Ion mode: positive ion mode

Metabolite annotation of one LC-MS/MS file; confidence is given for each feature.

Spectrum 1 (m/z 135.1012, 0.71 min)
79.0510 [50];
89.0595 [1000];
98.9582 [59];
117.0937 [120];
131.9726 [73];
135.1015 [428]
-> Ion C6H15O3+, likely [M+H]+ of C6H14O3; structure open.
Fragment ions: 89.0595: C4H9O2+ loss of C2H6O; 135.1015: C6H15O3+ (precursor)
Ranked candidates for C6H14O3 [M+H]+: 2-(2-Ethoxyethoxy)ethanol, CCOCCOCCO 0.34; something else 0.66

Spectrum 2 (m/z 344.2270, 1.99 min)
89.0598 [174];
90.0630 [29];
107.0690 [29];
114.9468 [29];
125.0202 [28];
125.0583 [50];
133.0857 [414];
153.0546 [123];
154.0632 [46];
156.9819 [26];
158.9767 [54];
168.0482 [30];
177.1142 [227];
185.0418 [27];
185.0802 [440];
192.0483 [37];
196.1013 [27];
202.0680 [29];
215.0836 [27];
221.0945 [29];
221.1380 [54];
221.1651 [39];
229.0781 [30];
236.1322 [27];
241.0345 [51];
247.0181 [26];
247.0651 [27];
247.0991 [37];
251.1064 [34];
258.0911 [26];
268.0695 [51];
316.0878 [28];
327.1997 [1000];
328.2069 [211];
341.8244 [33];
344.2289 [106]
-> Composition C14H34NO8+; not identified further.
Fragment ions: 89.0598: C4H9O2+; 133.0857: C6H13O3+; 153.0546: C8H9O3+; 177.1142: C11H15NO+•; 185.0802: C9H13O4+; 327.1997: C14H31O8+ loss of NH3; 344.2289: C14H34NO8+ (precursor)

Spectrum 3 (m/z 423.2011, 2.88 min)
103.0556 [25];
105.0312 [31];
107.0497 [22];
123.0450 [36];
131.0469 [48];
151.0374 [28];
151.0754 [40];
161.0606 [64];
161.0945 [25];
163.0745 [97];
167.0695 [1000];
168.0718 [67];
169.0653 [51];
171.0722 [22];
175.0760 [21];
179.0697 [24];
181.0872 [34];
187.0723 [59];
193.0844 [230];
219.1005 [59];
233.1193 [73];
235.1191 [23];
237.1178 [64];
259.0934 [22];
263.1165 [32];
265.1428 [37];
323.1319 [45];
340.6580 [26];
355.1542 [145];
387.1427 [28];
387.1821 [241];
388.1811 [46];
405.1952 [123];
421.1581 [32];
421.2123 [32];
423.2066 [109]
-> Composition C22H31O8+; not identified further. Another ion of the same compound would help confirm this.
Fragment ions: 151.0754: C9H11O2+; 163.0745: C10H11O2+; 167.0695: C9H11O3+; 169.0653: C12H9O+; 219.1005: C13H15O3+; 355.1542: C21H23O5+ loss of CH8O3

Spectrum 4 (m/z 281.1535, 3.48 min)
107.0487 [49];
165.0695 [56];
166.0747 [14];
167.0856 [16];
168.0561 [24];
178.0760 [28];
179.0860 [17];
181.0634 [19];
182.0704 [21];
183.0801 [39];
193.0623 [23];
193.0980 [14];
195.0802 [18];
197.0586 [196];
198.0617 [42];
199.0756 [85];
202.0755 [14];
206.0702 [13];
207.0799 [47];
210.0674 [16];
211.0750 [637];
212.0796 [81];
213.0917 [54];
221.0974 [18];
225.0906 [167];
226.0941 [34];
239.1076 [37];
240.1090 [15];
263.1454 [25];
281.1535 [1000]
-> Composition C19H21O2+; not identified further.
Fragment ions: 107.0487: C7H7O+; 165.0695: C13H9+; 183.0801: C13H11O+ loss of C6H10O; 197.0586: C13H9O2+ loss of C6H12; 199.0756: C13H11O2+ loss of C6H10; 207.0799: C15H11O+ loss of C4H10O; 211.0750: C14H11O2+ loss of C5H10; 225.0906: C15H13O2+ loss of C4H8; 281.1535: C19H21O2+ (precursor)

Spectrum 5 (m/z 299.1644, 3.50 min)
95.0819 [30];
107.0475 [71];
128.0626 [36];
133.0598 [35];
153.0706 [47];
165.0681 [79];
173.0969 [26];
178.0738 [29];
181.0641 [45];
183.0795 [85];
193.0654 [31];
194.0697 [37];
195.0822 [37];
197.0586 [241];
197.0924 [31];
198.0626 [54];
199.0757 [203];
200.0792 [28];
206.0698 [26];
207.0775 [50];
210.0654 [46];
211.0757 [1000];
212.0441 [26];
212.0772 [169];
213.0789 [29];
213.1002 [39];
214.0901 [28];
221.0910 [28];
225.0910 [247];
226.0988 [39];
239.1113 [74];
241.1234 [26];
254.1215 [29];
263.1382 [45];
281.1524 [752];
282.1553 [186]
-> Ion C19H23O3+, likely [M+H]+ of C19H22O3; structure open.
Fragment ions: 153.0706: C12H9+; 181.0641: C13H9O+; 183.0795: C13H11O+; 197.0586: C13H9O2+; 199.0757: C13H11O2+; 211.0757: C14H11O2+ loss of C5H12O; 225.0910: C15H13O2+ loss of C4H10O; 281.1524: C19H21O2+ loss of H2O
Ranked candidates for C19H22O3 [M+H]+: Acerogenin B, Oc1ccc2cc1Oc1ccc(cc1)CCCCC(O)CC2 0.10; Oc1ccc2cc1-c1cc(ccc1O)CCC(O)CCCC2 0.07; acerogenin A, Oc1ccc2cc1Oc1ccc(cc1)CCC(O)CCCC2 0.06; something else 0.77

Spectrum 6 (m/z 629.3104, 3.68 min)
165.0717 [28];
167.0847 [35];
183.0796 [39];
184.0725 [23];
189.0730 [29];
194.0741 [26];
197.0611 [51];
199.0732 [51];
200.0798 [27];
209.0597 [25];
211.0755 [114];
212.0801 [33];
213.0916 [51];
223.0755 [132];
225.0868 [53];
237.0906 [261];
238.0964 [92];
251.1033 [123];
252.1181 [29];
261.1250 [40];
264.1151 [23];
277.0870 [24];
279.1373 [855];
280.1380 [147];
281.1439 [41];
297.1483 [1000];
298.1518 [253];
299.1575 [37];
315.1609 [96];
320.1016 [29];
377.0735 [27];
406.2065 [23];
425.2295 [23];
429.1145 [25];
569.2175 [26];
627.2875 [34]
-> Composition C38H45O8+; not identified further.
Fragment ions: 211.0755: C14H11O2+; 213.0916: C14H13O2+; 223.0755: C15H11O2+; 237.0906: C16H13O2+; 279.1373: C19H19O2+; 297.1483: C19H21O3+

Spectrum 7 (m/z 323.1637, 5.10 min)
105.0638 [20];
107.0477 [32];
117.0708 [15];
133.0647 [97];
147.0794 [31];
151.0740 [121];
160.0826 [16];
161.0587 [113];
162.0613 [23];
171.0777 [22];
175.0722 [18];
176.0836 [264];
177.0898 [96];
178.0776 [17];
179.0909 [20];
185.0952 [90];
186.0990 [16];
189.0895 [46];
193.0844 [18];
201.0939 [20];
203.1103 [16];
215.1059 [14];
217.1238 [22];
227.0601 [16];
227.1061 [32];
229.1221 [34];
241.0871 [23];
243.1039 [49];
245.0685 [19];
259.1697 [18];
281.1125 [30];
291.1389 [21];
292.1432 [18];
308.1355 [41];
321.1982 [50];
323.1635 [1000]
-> Composition C21H23O3+; not identified further.
Fragment ions: 133.0647: C9H9O+; 147.0794: C10H11O+; 161.0587: C10H9O2+; 176.0836: C11H12O2+•; 185.0952: C13H13O+; 215.1059: C14H15O2+; 227.1061: C15H15O2+ loss of C6H8O; 229.1221: C15H17O2+ loss of C6H6O; 323.1635: C21H23O3+ (precursor)

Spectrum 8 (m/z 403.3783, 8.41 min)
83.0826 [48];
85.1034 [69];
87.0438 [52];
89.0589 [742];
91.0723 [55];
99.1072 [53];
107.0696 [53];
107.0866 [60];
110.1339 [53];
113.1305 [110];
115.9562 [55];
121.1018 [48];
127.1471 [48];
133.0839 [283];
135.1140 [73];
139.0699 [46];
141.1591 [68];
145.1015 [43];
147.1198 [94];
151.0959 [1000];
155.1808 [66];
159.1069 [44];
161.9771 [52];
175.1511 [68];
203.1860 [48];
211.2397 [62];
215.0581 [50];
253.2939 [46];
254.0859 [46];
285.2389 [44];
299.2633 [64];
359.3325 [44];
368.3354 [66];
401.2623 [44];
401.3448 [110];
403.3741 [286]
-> Ion C24H51O4+, likely [M+H]+ of C24H50O4; structure open. Likely class: Organooxygen compounds.
Fragment ions: 87.0438: C4H7O2+; 107.0696: C4H11O3+; 121.1018: C9H13+; 127.1471: C9H19+; 151.0959: C6H15O4+; 403.3741: C24H51O4+ (precursor)
Ranked candidates for C24H50O4 [M+H]+: 2-[2-(2-octadecoxyethoxy)ethoxy]ethanol, CCCCCCCCCCCCCCCCCCOCCOCCOCCO 0.43; something else 0.57
